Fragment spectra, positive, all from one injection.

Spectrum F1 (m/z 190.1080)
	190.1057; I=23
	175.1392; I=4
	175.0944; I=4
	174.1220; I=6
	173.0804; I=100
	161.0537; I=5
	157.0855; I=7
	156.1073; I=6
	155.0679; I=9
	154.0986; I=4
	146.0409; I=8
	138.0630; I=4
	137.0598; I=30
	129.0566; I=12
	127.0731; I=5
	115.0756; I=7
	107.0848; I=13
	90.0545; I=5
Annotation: Ion formula C8H16NO4+; adduct and structure open. Confidence 0.91. RT 104 s.
Assigned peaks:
  90.0545 C3H8NO2+ loss of C5H8O2
  115.0756 C6H11O2+ loss of C2H5NO2
  137.0598 C8H9O2+ loss of 2 H2O + NH3
  173.0804 C8H13O4+ loss of NH3
  190.1057 C8H16NO4+ (precursor)
Possible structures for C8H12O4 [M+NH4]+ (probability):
  10% Cleroindicin D, O=C1CC(O)C2(O)CCOC2C1
  90% none of these

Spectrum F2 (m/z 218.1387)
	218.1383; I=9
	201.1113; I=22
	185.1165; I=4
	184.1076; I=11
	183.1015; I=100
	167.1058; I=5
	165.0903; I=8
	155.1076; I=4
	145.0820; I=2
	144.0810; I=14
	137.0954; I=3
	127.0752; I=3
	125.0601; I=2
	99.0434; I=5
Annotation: Ion formula C10H20NO4+; adduct and structure open. Confidence 1.00. RT 113 s.
Assigned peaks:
  99.0434 C5H7O2+ loss of C5H13NO2
  165.0903 C10H13O2+ loss of 2 H2O + NH3
  183.1015 C10H15O3+ loss of H2O + NH3
  201.1113 C10H17O4+ loss of NH3
  218.1383 C10H20NO4+ (precursor)

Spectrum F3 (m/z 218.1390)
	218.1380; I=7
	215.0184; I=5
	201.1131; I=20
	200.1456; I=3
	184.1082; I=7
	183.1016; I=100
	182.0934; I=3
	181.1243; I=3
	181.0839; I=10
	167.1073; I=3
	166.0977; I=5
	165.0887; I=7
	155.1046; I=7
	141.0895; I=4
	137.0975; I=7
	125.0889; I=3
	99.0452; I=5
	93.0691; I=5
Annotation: Likely formula C10H16O4 ([M+NH4]+, ion C10H20NO4+). Confidence 0.94. RT 108 s.
Assigned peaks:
  93.0691 C7H9+ loss of C3H11NO4
  99.0452 C5H7O2+ loss of C5H13NO2
  137.0975 C9H13O+ loss of CH7NO3
  183.1016 C10H15O3+ loss of H2O + NH3
  201.1131 C10H17O4+ loss of NH3
  218.1380 C10H20NO4+ (precursor)
Possible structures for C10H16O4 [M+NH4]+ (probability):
  32% 6,9-dioxo-decanoic acid, CC(=O)CCC(=O)CCCCC(=O)O
  5% 2-[1-(carboxymethyl)cyclohexyl]acetic acid, O=C(O)CC1(CC(=O)O)CCCCC1
  63% none of these

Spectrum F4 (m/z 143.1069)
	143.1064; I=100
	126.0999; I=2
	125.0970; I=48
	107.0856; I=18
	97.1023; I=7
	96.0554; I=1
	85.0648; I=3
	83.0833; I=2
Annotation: Ion formula C8H15O2+; adduct and structure open. Confidence 1.00. RT 86 s.
Assigned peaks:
  85.0648 C5H9O+ loss of C3H6O
  97.1023 C7H13+ loss of CH2O2
  107.0856 C8H11+ loss of 2 H2O
  125.0970 C8H13O+ loss of H2O
  143.1064 C8H15O2+ (precursor)

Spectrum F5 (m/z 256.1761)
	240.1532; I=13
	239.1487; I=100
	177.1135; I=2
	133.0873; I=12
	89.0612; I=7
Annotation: Best structure, with high confidence: pentaethylene glycol, OCCOCCOCCOCCOCCO (C10H22O6, [M+NH4]+). Class: Organooxygen compounds. Confidence 0.91. RT 107 s.
Assigned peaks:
  89.0612 C4H9O2+ loss of C6H17NO4
  133.0873 C6H13O3+ loss of C4H13NO3
  239.1487 C10H23O6+ loss of NH3
Possible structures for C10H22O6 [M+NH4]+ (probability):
  91% pentaethylene glycol, OCCOCCOCCOCCOCCO
  9% none of these

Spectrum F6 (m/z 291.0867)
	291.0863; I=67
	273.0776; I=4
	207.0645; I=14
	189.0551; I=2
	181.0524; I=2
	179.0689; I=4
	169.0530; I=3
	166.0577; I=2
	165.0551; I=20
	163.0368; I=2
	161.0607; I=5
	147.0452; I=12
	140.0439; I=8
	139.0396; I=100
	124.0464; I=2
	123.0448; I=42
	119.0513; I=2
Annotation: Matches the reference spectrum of epicatechin. Formula C15H14O6, ion [M+H]+, structure c1(O)cc(O)c2c(c1)OC(c1ccc(O)c(O)c1)C(O)C2. Could also be 3`,4,4`,5,7-Pentahydroxyflavan (Oc1cc(O)c2c(c1)OC(c1ccc(O)c(O)c1)CC2O). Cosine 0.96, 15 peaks. RT 121 s.
Assigned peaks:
  123.0448 C7H7O2+ loss of C8H8O4
  139.0396 C7H7O3+ loss of C8H8O3
  147.0452 C9H7O2+ loss of C6H8O4
  161.0607 C10H9O2+ loss of C5H6O4
  165.0551 C9H9O3+ loss of C6H6O3
  189.0551 C11H9O3+ loss of C4H6O3
  207.0645 C11H11O4+ loss of C4H4O2
  291.0863 C15H15O6+ (precursor)

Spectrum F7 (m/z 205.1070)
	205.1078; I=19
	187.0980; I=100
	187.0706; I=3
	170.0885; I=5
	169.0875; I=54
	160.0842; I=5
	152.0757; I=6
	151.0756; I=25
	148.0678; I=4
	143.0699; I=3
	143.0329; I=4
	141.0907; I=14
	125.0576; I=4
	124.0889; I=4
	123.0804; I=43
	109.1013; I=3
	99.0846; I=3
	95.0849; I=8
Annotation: Likely formula C9H16O5 ([M+H]+, ion C9H17O5+). Confidence 0.96. RT 120 s.
Assigned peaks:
  95.0849 C7H11+ loss of C2H6O5
  123.0804 C8H11O+ loss of CH6O4
  141.0907 C8H13O2+ loss of CH2O2 + H2O
  151.0756 C9H11O2+ loss of 3 H2O
  169.0875 C9H13O3+ loss of 2 H2O
  187.0980 C9H15O4+ loss of H2O
  205.1078 C9H17O5+ (precursor)

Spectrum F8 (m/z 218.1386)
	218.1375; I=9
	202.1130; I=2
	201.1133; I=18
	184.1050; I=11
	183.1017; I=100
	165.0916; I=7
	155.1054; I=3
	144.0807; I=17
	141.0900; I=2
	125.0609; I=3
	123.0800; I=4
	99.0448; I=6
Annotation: Ion formula C10H20NO4+; adduct and structure open. Confidence 1.00. RT 118 s.
Assigned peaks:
  99.0448 C5H7O2+ loss of C5H13NO2
  165.0916 C10H13O2+ loss of 2 H2O + NH3
  183.1017 C10H15O3+ loss of H2O + NH3
  201.1133 C10H17O4+ loss of NH3
  218.1375 C10H20NO4+ (precursor)

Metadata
Organism listed for the study: Homo sapiens
Acquired on: maXis
Preparation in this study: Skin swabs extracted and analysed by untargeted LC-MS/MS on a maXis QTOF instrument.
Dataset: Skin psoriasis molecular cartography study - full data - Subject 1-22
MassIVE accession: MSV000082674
